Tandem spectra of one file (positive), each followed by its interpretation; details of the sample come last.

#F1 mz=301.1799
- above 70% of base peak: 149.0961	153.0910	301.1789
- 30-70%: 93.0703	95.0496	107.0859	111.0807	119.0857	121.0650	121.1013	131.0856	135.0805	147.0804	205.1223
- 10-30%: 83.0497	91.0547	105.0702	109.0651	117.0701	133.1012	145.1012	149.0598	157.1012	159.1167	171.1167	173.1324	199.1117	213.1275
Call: Ion formula C19H25O3+; adduct and structure open. Retention time: 10.7 min.
Fragment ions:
83.0497: C5H7O+
91.0547: C7H7+
93.0703: C7H9+
95.0496: C6H7O+
105.0702: C8H9+
107.0859: C8H11+
109.0651: C7H9O+
111.0807: C7H11O+
117.0701: C9H9+
119.0857: C9H11+
121.0650: C8H9O+
131.0856: C10H11+
147.0804: C10H11O+
149.0598: C9H9O2+
153.0910: C9H13O2+
157.1012: C12H13+
159.1167: C12H15+
171.1167: C13H15+
173.1324: C13H17+
199.1117: C14H15O+
205.1223: C13H17O2+
213.1275: C15H17O+
301.1789: precursor

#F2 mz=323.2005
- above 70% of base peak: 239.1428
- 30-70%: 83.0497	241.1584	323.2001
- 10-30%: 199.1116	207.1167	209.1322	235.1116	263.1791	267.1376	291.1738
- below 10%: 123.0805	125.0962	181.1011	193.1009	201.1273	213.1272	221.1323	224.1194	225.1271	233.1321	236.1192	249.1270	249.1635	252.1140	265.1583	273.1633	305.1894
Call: Ion formula C22H27O2+; adduct and structure open. Retention time: 10.7 min.
Fragment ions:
83.0497: C5H7O+
125.0962: C8H13O+
181.1011: C14H13+
193.1009: C15H13+
199.1116: C14H15O+
201.1273: C14H17O+
207.1167: C16H15+
209.1322: C16H17+
213.1272: C15H17O+
221.1323: C17H17+
225.1271: C16H17O+
233.1321: C18H17+
235.1116: C17H15O+
239.1428: C17H19O+
241.1584: C17H21O+
249.1270: C18H17O+
249.1635: C19H21+
263.1791: C20H23+
265.1583: C19H21O+
267.1376: C18H19O2+
273.1633: C21H21+
291.1738: C21H23O+
305.1894: C22H25O+
323.2001: precursor

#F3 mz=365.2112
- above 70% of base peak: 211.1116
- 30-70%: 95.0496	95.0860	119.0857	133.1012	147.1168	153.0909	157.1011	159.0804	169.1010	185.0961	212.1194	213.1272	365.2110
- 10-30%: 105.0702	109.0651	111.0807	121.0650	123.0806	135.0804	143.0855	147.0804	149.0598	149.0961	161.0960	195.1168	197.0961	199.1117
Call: Ion formula C24H29O3+; adduct and structure open. Retention time: 10.7 min.
Fragment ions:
95.0496: C6H7O+
95.0860: C7H11+
105.0702: C8H9+
109.0651: C7H9O+
111.0807: C7H11O+
119.0857: C9H11+
121.0650: C8H9O+
143.0855: C11H11+
147.0804: C10H11O+
147.1168: C11H15+
149.0598: C9H9O2+
153.0909: C9H13O2+
157.1011: C12H13+
159.0804: C11H11O+
161.0960: C11H13O+
169.1010: C13H13+
185.0961: C13H13O+
195.1168: C15H15+
197.0961: C14H13O+
199.1117: C14H15O+
211.1116: C15H15O+
212.1194: C15H16O+•
213.1272: C15H17O+
365.2110: precursor

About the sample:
Study organism: Bacillariophyta
Instrument: Q Exactive
Preparation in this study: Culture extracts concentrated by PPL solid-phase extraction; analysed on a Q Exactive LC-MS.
Study design: The design appears to include several culture groups (coded 1, 2 and C) with blanks and a pooled QC.
Sample metadata: extract: PPL solid-phase extraction
Study: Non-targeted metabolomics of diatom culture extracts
Keywords: Diatom, Exometabolome, Environmental Metabolomics
